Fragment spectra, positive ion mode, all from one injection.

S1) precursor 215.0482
(169.061, 999) C7H9N2O3+ (loss of CH2S); (125.071, 296) C6H9N2O+ (loss of C2H2O2S); (215.048, 145) C8H11N2O3S+ (precursor); (170.064, 36)
Interpretation: Tentative composition C8H11N2O3S+. Confidence 0.80. It comes off at 0.4 min.

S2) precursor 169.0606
(125.071, 999) C6H9N2O+ (loss of CO2); (169.061, 140) C7H9N2O3+ (precursor); (97.076, 130) C5H9N2+ (loss of C2O3); (151.050, 99) C7H7N2O2+ (loss of H2O); (126.074, 42); (123.055, 33)
Interpretation: The ion is C7H9N2O3+. Confidence 1.00. It comes off at 0.4 min.

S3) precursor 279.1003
(150.058, 999) C5H12NO2S+ from *NC(CCSC)C(=O)O; (104.053, 816) C4H10NS+; (133.032, 780) C5H9O2S+ from *C(CCSC)C(=O)O; (84.044, 481) C4H6NO+; (70.065, 251); (56.050, 244) C3H6N+; (130.050, 239) C5H8NO3+ from *C(=O)CCC(N)C(=O)O; (279.100, 144) C10H19N2O5S+ (precursor); (216.069, 97) C9H14NO3S+ (loss of CH5NO2); (221.018, 97)
Interpretation: [M+H]+ of gamma-Glutamylmethionine (C10H18N2O5S); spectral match. CSCCC(NC(=O)CCC(N)C(=O)O)C(=O)O. It comes off at 0.5 min.

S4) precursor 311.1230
(165.055, 999) C9H9O3+ from *C(Cc1ccc(O)cc1)C(=O)O; (136.075, 952) C8H10NO+ tyrosine immonium; (182.081, 896) C9H12NO3+ from *NC(Cc1ccc(O)cc1)C(=O)O; (84.044, 337) C4H6NO+; (70.065, 317); (213.123, 315); (123.044, 213) C7H7O2+; (147.044, 161) C9H7O2+; (130.050, 154) C5H8NO3+ from *C(=O)CCC(N)C(=O)O; (202.086, 137) C12H12NO2+
Interpretation: Level 2: Glutamyltyrosine | C14H18N2O6 | [M+H]+ | NC(CCC(=O)NC(Cc1ccc(O)cc1)C(=O)O)C(=O)O. It comes off at 0.5 min.

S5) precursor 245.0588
(245.059, 999) C9H13N2O4S+ (precursor); (120.044, 215) C7H6NO+; (164.071, 152) C9H10NO2+ (loss of H3NO2S); (92.049, 151) C6H6N+; (70.065, 128) C4H8N+; (84.081, 75) C5H10N+; (163.086, 72) C9H11N2O+ (loss of H2O3S); (137.071, 62) C7H9N2O+; (228.032, 33) C9H10NO4S+ (loss of NH3); (129.102, 31) C6H13N2O+
Interpretation: Tentative composition C9H13N2O4S+. Confidence 0.54. It comes off at 0.5 min.
Possible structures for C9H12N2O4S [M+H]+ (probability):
O=C(Cc1cccnc1)NCCS(=O)(=O)O (in silico): 0.07
Cc1ncccc1C(=O)NCCS(=O)(=O)O (in silico): 0.03
something else: 0.90

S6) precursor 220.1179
(90.055, 999) C3H8NO2+; (202.107, 336) C9H16NO4+ (loss of H2O); (220.118, 309) C9H18NO5+ (precursor); (184.097, 242) C9H14NO3+ (loss of 2 H2O); (116.034, 161) C4H6NO3+ from *C(=O)NCCC(=O)O; (124.076, 113) C7H10NO+ (loss of C2H8O4); (72.045, 102) C3H6NO+; (98.024, 89) C4H4NO2+; (103.075, 81) C5H11O2+ from *C(O)C(C)(C)CO; (85.065, 78) C5H9O+
Interpretation: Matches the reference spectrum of pantothenic acid. Formula C9H17NO5, ion [M+H]+, structure C(O)(C(=O)NCCC(=O)O)C(C)(C)CO. It comes off at 0.5 min.

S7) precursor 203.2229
(129.138, 999) C7H17N2+ from *CCCCNCCCN; (112.112, 833); (203.223, 112) C10H27N4+ (precursor); (84.081, 92) C5H10N+; (72.081, 61) C4H10N+; (85.029, 51); (58.066, 47) C3H8N+; (132.101, 35)
Interpretation: [M+H]+, C10H26N4, NCCCNCCCCNCCCN, Spermine [level 2]. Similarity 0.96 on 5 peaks. It comes off at 0.7 min.

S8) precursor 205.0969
(188.070, 999) C11H10NO2+ (loss of NH3); (146.060, 824) C9H8NO+ (loss of C2H5NO); (144.081, 123) C10H10N+ (loss of CH3NO2); (130.142, 106); (118.065, 101) C8H8N+ (loss of C3H5NO2); (84.959, 99); (113.115, 96); (159.091, 86) C10H11N2+ (loss of CH2O2); (129.138, 85); (189.073, 82)
Interpretation: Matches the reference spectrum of Tryptophan. Formula C11H12N2O2, ion [M+H]+, structure NC(Cc1c[nH]c2ccccc12)C(=O)O. Could also be O=C(O)CNCc1c[nH]c2ccccc12. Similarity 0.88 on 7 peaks. It comes off at 0.8 min.

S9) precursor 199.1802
(86.096, 999) C5H12N+; (74.097, 858) C4H12N+; (176.980, 388); (199.181, 313) C11H23N2O+ (precursor); (100.076, 267) C5H10NO+ (loss of C6H13N); (84.960, 164); (194.943, 109); (141.827, 68); (149.932, 63)
Interpretation: The ion is C11H23N2O+. Confidence 0.98. It comes off at 0.9 min.

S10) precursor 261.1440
(86.096, 999) C5H12N+; (132.102, 624) C6H14NO2+; (84.044, 363) C4H6NO+; (198.112, 155) C10H16NO3+ (loss of CH5NO2); (130.050, 146) C5H8NO3+; (244.118, 108) C11H18NO5+ (loss of NH3); (261.144, 104) C11H21N2O5+ (precursor); (142.050, 39) C6H8NO3+
Interpretation: gamma-Glutamylleucine, C11H20N2O5, [M+H]+, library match (level 2). SMILES CC(C)CC(NC(=O)CCC(N)C(=O)O)C(=O)O Stereochemistry is not determined. It comes off at 1.0 min.

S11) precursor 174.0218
(86.006, 999) C3H4NS+ (loss of C3H4O3); (128.016, 988) C5H6NOS+ (loss of CH2O2); (174.022, 488) C6H8NO3S+ (precursor); (132.011, 474) C4H6NO2S+ (loss of C2H2O); (129.020, 31)
Interpretation: C6H8NO3S+; most likely C6H7NO3S as [M+H]+. No structure assigned. Confidence 0.78. It comes off at 1.2 min.
Possible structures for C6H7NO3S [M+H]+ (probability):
CC(=O)C1=NC(C(=O)O)CS1 (in silico): 0.21
7-oxo-4-thia-1-azabicyclo[3.2.0]heptane-2-carboxylic acid, O=C(O)C1CSC2CC(=O)N21: 0.07
something else: 0.72

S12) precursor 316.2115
(102.091, 999) C5H12NO+; (316.211, 346) C16H30NO5+ (precursor); (123.117, 217) C9H15+; (81.070, 53) C6H9+; (62.060, 51) C2H8NO+; (115.039, 42) C5H7O3+; (103.095, 38)
Interpretation: C16H30NO5+; most likely C16H29NO5 as [M+H]+. No structure assigned. Likely class: Fatty Acyls. Confidence 0.91. It comes off at 2.0 min.
Possible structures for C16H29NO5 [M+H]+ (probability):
COC(=O)CCC(=O)OCCN1C(C)(C)CC(O)CC1(C)C: 0.11
CC1(C)CC(OC(=O)CCCC(=O)O)CC(C)(C)N1CCO (in silico): 0.03
COC(=O)CCC(=O)OC1CC(C)(C)N(CCO)C(C)(C)C1 (in silico): 0.03
something else: 0.83

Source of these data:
Organism: Mus musculus
MS platform: Q Exactive
Preparation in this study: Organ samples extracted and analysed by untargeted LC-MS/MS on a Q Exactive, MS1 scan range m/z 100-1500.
This injection: sex: female; material: spleen
Title: ABX 3D Mouse Plates 22-28
